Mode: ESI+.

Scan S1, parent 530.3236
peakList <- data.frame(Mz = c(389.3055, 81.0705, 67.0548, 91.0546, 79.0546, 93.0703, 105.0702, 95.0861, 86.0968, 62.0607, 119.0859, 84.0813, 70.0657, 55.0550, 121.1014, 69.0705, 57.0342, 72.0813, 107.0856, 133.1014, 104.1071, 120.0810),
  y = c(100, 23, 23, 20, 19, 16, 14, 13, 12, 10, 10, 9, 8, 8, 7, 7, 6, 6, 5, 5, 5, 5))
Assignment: Level 3: LPE 22:4 | C27H48NO7P | [M+H]+. Retention 2.9 min.
Peak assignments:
- m/z 389.3055 C25H41O3+ (C2H8NO4P lost)
- m/z 133.1014 C10H13+
- m/z 121.1014 C9H13+
- m/z 120.0810 C8H10N+
- m/z 119.0859 C9H11+
- m/z 107.0856 C8H11+
- m/z 105.0702 C8H9+
- m/z 95.0861 C7H11+
- m/z 93.0703 C7H9+
- m/z 91.0546 C7H7+
- m/z 84.0813 C5H10N+
- m/z 81.0705 C6H9+
- m/z 79.0546 C6H7+
- m/z 72.0813 C4H10N+
- m/z 70.0657 C4H8N+
- m/z 69.0705 C5H9+
- m/z 67.0548 C5H7+
- m/z 62.0607 C2H8NO+
- m/z 57.0342 C3H5O+
- m/z 55.0550 C4H7+

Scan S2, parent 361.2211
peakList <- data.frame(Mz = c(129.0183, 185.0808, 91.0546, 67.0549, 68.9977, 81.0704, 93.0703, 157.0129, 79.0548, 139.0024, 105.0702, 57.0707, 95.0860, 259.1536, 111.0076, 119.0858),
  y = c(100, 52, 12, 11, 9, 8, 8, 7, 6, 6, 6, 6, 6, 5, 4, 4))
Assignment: Composition C18H33O7+; not identified further. This ion alone may not settle the call. Confidence 0.91. Retention 3.0 min.
Peak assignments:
- m/z 259.1536 C13H23O5+ (C5H10O2 lost)
- m/z 185.0808 C9H13O4+ (C9H20O3 lost)
- m/z 157.0129 C6H5O5+
- m/z 129.0183 C5H5O4+
- m/z 119.0858 C9H11+
- m/z 111.0076 C5H3O3+
- m/z 105.0702 C8H9+
- m/z 95.0860 C7H11+
- m/z 93.0703 C7H9+
- m/z 91.0546 C7H7+
- m/z 81.0704 C6H9+
- m/z 79.0548 C6H7+
- m/z 68.9977 C3HO2+
- m/z 67.0549 C5H7+
- m/z 57.0707 C4H9+

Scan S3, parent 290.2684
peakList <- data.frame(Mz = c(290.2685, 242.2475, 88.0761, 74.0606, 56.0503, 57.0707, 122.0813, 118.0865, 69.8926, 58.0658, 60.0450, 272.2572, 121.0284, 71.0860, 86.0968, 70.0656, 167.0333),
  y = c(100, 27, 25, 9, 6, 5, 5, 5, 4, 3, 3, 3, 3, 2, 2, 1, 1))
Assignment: Composition C16H36NO3+; not identified further. Confidence 0.99. Retention 2.7 min.
Peak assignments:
- m/z 290.2685 precursor
- m/z 242.2475 C15H32NO+ (CH4O2 lost)
- m/z 122.0813 C4H12NO3+ (C12H24 lost)
- m/z 118.0865 C5H12NO2+ (C11H24O lost)
- m/z 88.0761 C4H10NO+
- m/z 86.0968 C5H12N+
- m/z 74.0606 C3H8NO+
- m/z 71.0860 C5H11+
- m/z 70.0656 C4H8N+
- m/z 60.0450 C2H6NO+
- m/z 58.0658 C3H8N+
- m/z 57.0707 C4H9+
- m/z 56.0503 C3H6N+

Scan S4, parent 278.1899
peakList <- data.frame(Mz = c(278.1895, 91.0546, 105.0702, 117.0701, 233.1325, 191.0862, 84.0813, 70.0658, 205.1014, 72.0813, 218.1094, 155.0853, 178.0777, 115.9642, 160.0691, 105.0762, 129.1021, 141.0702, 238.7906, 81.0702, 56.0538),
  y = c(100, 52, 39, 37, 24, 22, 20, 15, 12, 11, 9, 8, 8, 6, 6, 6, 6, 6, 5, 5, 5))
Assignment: Formula C20H23N, ion [M+H]+. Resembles Amitriptyline (CN(C)CCC=C1c2ccccc2CCc2ccccc21) but not peak for peak; possibly an isomer. Retention 2.8 min.
Peak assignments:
- m/z 278.1895 precursor
- m/z 233.1325 C18H17+ (C2H7N lost)
- m/z 218.1094 C17H14+•
- m/z 205.1014 C16H13+ (C4H11N lost)
- m/z 191.0862 C15H11+ (C5H13N lost)
- m/z 178.0777 C14H10+•
- m/z 155.0853 C12H11+ (C8H13N lost)
- m/z 141.0702 C11H9+ (C9H15N lost)
- m/z 117.0701 C9H9+ (C11H15N lost)
- m/z 105.0702 C8H9+ (C12H15N lost)
- m/z 91.0546 C7H7+ (C13H17N lost)
- m/z 84.0813 C5H10N+ (C15H14 lost)

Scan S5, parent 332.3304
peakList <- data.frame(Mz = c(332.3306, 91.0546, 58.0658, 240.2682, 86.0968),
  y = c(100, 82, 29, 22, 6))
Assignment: [M]+ of C23H42N: Benzyl-dimethyl-tetradecylammonium, CCCCCCCCCCCCCC[N+](C)(C)Cc1ccccc1, or an isomer much like it. Confidence 0.93. Retention 2.9 min.
Peak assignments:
- m/z 332.3306 precursor
- m/z 240.2682 C16H34N+ (C7H8 lost)
- m/z 91.0546 C7H7+
- m/z 86.0968 C5H12N+
- m/z 58.0658 C3H8N+
Structure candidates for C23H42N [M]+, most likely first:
- Benzyl-dimethyl-tetradecylammonium, CCCCCCCCCCCCCC[N+](C)(C)Cc1ccccc1 (0.93)
- not listed (0.07)

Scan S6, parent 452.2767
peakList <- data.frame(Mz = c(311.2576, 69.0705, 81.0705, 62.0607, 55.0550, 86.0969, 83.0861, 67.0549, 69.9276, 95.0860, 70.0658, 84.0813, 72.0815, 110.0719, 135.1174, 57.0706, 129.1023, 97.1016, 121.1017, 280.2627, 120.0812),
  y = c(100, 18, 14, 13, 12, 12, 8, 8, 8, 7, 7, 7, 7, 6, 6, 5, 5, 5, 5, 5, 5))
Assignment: lysophosphatidylethanolamine; LPE 16:1; C21H42NO7P; [M+H]+. Retention 2.8 min.
Peak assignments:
- m/z 311.2576 C19H35O3+ (C2H8NO4P lost)
- m/z 135.1174 C10H15+
- m/z 121.1017 C9H13+
- m/z 120.0812 C8H10N+
- m/z 97.1016 C7H13+
- m/z 95.0860 C7H11+
- m/z 84.0813 C5H10N+
- m/z 83.0861 C6H11+
- m/z 81.0705 C6H9+
- m/z 72.0815 C4H10N+
- m/z 70.0658 C4H8N+
- m/z 69.0705 C5H9+
- m/z 67.0549 C5H7+
- m/z 62.0607 C2H8NO+
- m/z 57.0706 C4H9+
- m/z 55.0550 C4H7+

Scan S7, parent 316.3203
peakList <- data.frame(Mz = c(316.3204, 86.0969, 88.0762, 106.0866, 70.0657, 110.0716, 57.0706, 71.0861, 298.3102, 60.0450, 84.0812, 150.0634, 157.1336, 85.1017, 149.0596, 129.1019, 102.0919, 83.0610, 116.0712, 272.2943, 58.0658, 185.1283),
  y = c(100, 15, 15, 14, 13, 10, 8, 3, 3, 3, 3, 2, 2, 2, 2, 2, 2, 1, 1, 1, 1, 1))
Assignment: Composition C19H42NO2+; not identified further. Confidence 0.98. Retention 2.8 min.
Peak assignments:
- m/z 316.3204 precursor
- m/z 298.3102 C19H40NO+ (H2O lost)
- m/z 85.1017 C6H13+
- m/z 71.0861 C5H11+
- m/z 57.0706 C4H9+

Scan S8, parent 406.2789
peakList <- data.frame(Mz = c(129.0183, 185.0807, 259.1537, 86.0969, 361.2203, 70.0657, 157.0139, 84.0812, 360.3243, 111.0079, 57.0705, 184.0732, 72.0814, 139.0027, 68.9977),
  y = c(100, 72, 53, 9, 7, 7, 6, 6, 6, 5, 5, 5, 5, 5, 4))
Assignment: Ion C20H40NO7+, likely [M+NH4]+ of C20H36O7; structure open. Confidence 0.98. Retention 3.0 min.
Peak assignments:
- m/z 259.1537 C13H23O5+ (C7H17NO2 lost)
- m/z 185.0807 C9H13O4+
- m/z 157.0139 C6H5O5+
- m/z 129.0183 C5H5O4+
- m/z 111.0079 C5H3O3+
- m/z 68.9977 C3HO2+
- m/z 57.0705 C4H9+
Structure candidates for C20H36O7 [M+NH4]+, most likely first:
- CCCCCCOC(=O)C(O)(CC(=O)OCCCC)CC(=O)OCCCC (0.28)
- CCCCCCOC(=O)CC(O)(CC(=O)OCCCC)C(=O)OCCCC (in silico) (0.15)
- tributyl 2-ethoxypropane-1,2,3-tricarboxylate, CCCCOC(=O)CC(CC(=O)OCCCC)(OCC)C(=O)OCCCC (0.04)
- not listed (0.53)

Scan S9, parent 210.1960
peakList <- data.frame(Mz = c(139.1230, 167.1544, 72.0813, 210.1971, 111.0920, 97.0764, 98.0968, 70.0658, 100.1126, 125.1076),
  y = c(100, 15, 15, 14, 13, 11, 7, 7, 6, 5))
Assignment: Composition C12H24N3+; not identified further. Confidence 0.98. Retention 3.1 min.
Peak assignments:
- m/z 210.1971 precursor
- m/z 167.1544 C10H19N2+ (C2H5N lost)
- m/z 139.1230 C8H15N2+ (C4H9N lost)
- m/z 125.1076 C7H13N2+ (C5H11N lost)
- m/z 111.0920 C6H11N2+ (C6H13N lost)
- m/z 100.1126 C6H14N+ (C6H10N2 lost)
- m/z 98.0968 C6H12N+ (C6H12N2 lost)
- m/z 97.0764 C5H9N2+ (C7H15N lost)
- m/z 72.0813 C4H10N+ (C8H14N2 lost)
- m/z 70.0658 C4H8N+ (C8H16N2 lost)

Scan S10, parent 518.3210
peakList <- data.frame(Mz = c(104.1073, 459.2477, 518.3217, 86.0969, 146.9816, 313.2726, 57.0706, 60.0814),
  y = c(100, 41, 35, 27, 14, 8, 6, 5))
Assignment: C24H50NO7P, seen as [M+Na]+: LPC 16:0. Retention 2.9 min.
Peak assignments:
- m/z 518.3217 precursor
- m/z 459.2477 C21H41NaO7P+ (C3H9N lost)
- m/z 146.9816 C2H5NaO4P+
- m/z 104.1073 C5H14NO+
- m/z 86.0969 C5H12N+
- m/z 60.0814 C3H10N+
- m/z 57.0706 C4H9+

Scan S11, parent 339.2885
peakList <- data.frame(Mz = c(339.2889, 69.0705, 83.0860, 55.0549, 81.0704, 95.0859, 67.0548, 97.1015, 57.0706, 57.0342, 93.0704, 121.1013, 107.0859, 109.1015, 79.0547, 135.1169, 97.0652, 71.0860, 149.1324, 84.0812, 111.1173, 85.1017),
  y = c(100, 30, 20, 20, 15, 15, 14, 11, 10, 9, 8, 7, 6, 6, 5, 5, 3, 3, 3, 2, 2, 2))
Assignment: Ion C21H39O3+, likely [M+H-H2O]+ of C21H40O4; structure open. Confidence 0.98. Retention 2.9 min.
Peak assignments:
- m/z 339.2889 precursor
- m/z 149.1324 C11H17+ (C10H22O3 lost)
- m/z 135.1169 C10H15+
- m/z 121.1013 C9H13+
- m/z 111.1173 C8H15+
- m/z 109.1015 C8H13+
- m/z 107.0859 C8H11+
- m/z 97.1015 C7H13+
- m/z 97.0652 C6H9O+
- m/z 95.0859 C7H11+
- m/z 93.0704 C7H9+
- m/z 85.1017 C6H13+
- m/z 83.0860 C6H11+
- m/z 81.0704 C6H9+
- m/z 79.0547 C6H7+
- m/z 71.0860 C5H11+
- m/z 69.0705 C5H9+
- m/z 67.0548 C5H7+
- m/z 57.0706 C4H9+
- m/z 57.0342 C3H5O+
- m/z 55.0549 C4H7+

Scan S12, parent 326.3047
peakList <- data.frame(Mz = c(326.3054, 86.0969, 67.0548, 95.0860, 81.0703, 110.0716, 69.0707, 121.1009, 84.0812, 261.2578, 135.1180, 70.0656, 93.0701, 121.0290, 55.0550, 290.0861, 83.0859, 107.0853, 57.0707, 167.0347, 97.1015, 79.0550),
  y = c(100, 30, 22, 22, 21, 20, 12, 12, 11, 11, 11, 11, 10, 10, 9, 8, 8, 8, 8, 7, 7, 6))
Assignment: Composition C20H40NO2+; not identified further. Confidence 1.00. Retention 2.8 min.
Peak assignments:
- m/z 326.3054 precursor
- m/z 261.2578 C19H33+ (CH7NO2 lost)
- m/z 135.1180 C10H15+ (C10H25NO2 lost)
- m/z 121.1009 C9H13+
- m/z 107.0853 C8H11+
- m/z 97.1015 C7H13+
- m/z 95.0860 C7H11+
- m/z 93.0701 C7H9+
- m/z 86.0969 C5H12N+
- m/z 84.0812 C5H10N+
- m/z 83.0859 C6H11+
- m/z 81.0703 C6H9+
- m/z 79.0550 C6H7+
- m/z 70.0656 C4H8N+
- m/z 69.0707 C5H9+
- m/z 67.0548 C5H7+
- m/z 57.0707 C4H9+
- m/z 55.0550 C4H7+

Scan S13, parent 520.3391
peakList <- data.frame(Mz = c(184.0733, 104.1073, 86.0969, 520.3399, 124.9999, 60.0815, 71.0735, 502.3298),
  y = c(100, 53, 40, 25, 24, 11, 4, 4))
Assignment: Lipid: LPC 18:2 (C26H50NO7P, [M+H]+). Retention 2.8 min.
Peak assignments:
- m/z 520.3399 precursor
- m/z 502.3298 C26H49NO6P+ (H2O lost)
- m/z 184.0733 C5H15NO4P+
- m/z 124.9999 C2H6O4P+
- m/z 104.1073 C5H14NO+
- m/z 86.0969 C5H12N+
- m/z 60.0815 C3H10N+

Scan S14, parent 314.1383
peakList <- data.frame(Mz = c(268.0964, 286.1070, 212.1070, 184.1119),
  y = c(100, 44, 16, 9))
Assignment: Composition C18H20NO4+; not identified further. Confidence 1.00. Retention 2.8 min.
Peak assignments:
- m/z 286.1070 C16H16NO4+ (C2H4 lost)
- m/z 268.0964 C16H14NO3+ (C2H6O lost)
- m/z 212.1070 C14H14NO+ (C4H6O3 lost)
- m/z 184.1119 C13H14N+ (C5H6O4 lost)

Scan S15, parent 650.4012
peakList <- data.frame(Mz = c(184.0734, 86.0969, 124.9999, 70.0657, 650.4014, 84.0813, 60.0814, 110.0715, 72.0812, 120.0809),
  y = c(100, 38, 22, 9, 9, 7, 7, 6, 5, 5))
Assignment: [M]+ of PC 24:2;O2, C32H61NO10P. Confidence 0.93. Retention 2.9 min.
Peak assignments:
- m/z 650.4014 precursor
- m/z 184.0734 C5H15NO4P+
- m/z 124.9999 C2H6O4P+
- m/z 120.0809 C8H10N+
- m/z 86.0969 C5H12N+
- m/z 84.0813 C5H10N+
- m/z 72.0812 C4H10N+
- m/z 70.0657 C4H8N+
- m/z 60.0814 C3H10N+

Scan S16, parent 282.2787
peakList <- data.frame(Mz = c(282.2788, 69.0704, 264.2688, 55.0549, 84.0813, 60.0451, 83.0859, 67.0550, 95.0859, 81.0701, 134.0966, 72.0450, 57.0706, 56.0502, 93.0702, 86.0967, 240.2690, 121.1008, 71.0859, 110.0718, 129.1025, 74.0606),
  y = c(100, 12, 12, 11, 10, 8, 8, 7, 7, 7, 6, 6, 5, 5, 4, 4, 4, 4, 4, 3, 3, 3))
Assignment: Composition C18H36NO+; not identified further. Confidence 1.00. Retention 2.8 min.
Peak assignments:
- m/z 282.2788 precursor
- m/z 264.2688 C18H34N+ (H2O lost)
- m/z 240.2690 C16H34N+ (C2H2O lost)
- m/z 121.1008 C9H13+ (C9H23NO lost)
- m/z 95.0859 C7H11+ (C11H25NO lost)
- m/z 93.0702 C7H9+ (C11H27NO lost)
- m/z 86.0967 C5H12N+ (C13H24O lost)
- m/z 84.0813 C5H10N+ (C13H26O lost)
- m/z 83.0859 C6H11+ (C12H25NO lost)
- m/z 81.0701 C6H9+
- m/z 74.0606 C3H8NO+
- m/z 72.0450 C3H6NO+
- m/z 71.0859 C5H11+
- m/z 69.0704 C5H9+
- m/z 67.0550 C5H7+
- m/z 60.0451 C2H6NO+
- m/z 57.0706 C4H9+
- m/z 56.0502 C3H6N+
- m/z 55.0549 C4H7+

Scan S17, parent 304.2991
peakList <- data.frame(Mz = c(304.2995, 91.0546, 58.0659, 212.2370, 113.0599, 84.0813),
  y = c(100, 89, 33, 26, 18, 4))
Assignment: [M]+ of C21H38N: Benzododecinium, CCCCCCCCCCCC[N+](C)(C)Cc1ccccc1, or an isomer much like it. Class: Benzene and substituted derivatives. Confidence 0.96. Retention 2.8 min.
Peak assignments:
- m/z 304.2995 precursor
- m/z 212.2370 C14H30N+ (C7H8 lost)
- m/z 91.0546 C7H7+
- m/z 84.0813 C5H10N+
- m/z 58.0659 C3H8N+
Structure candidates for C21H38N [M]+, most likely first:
- Benzododecinium, CCCCCCCCCCCC[N+](C)(C)Cc1ccccc1 (0.96)
- not listed (0.04)

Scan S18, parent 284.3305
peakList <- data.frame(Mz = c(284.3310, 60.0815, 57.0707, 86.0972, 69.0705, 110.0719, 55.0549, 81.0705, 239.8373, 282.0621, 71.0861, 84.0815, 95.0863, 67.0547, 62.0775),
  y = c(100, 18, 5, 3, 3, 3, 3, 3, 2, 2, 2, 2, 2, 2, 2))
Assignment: Composition C19H42N+; not identified further. Confidence 0.97. Retention 2.9 min.
Peak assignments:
- m/z 284.3310 precursor
- m/z 71.0861 C5H11+
- m/z 69.0705 C5H9+
- m/z 57.0707 C4H9+
- m/z 55.0549 C4H7+

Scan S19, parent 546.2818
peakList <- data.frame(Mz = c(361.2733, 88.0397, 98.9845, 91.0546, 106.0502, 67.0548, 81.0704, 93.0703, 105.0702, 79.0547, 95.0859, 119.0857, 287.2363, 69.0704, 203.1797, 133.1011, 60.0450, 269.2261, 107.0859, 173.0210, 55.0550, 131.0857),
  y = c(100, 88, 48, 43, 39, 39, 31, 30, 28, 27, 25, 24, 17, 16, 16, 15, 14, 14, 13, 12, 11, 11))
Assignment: [M+H]+ of LPS 20:4, C26H44NO9P. Confidence 0.91. Retention 3.1 min.
Peak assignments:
- m/z 361.2733 C23H37O3+ (C3H8NO6P lost)
- m/z 269.2261 C20H29+
- m/z 203.1797 C15H23+
- m/z 173.0210 C3H10O6P+
- m/z 133.1011 C10H13+
- m/z 131.0857 C10H11+
- m/z 119.0857 C9H11+
- m/z 107.0859 C8H11+
- m/z 106.0502 C3H8NO3+
- m/z 105.0702 C8H9+
- m/z 98.9845 H4O4P+
- m/z 95.0859 C7H11+
- m/z 93.0703 C7H9+
- m/z 91.0546 C7H7+
- m/z 88.0397 C3H6NO2+
- m/z 81.0704 C6H9+
- m/z 79.0547 C6H7+
- m/z 69.0704 C5H9+
- m/z 67.0548 C5H7+
- m/z 60.0450 C2H6NO+
- m/z 55.0550 C4H7+

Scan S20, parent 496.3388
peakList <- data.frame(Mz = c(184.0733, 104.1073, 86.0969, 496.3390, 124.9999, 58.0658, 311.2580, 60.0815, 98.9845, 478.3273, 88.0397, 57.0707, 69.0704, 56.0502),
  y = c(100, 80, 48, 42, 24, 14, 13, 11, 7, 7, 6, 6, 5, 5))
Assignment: Lipid: LPC 16:0 (C24H50NO7P, [M+H]+). Retention 3.0 min.
Peak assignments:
- m/z 496.3390 precursor
- m/z 311.2580 C19H35O3+ (C5H16NO4P lost)
- m/z 184.0733 C5H15NO4P+
- m/z 124.9999 C2H6O4P+
- m/z 104.1073 C5H14NO+
- m/z 98.9845 H4O4P+
- m/z 88.0397 C3H6NO2+
- m/z 86.0969 C5H12N+
- m/z 69.0704 C5H9+
- m/z 60.0815 C3H10N+
- m/z 58.0658 C3H8N+
- m/z 57.0707 C4H9+
- m/z 56.0502 C3H6N+

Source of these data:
Instrument: Q Exactive Plus
Run type: pooled QC
Method: positive mode, C8 column, Q Exactive Plus
Dataset: Leishmania-8-13-2020-Hamster-liver-gut-spleen-negative
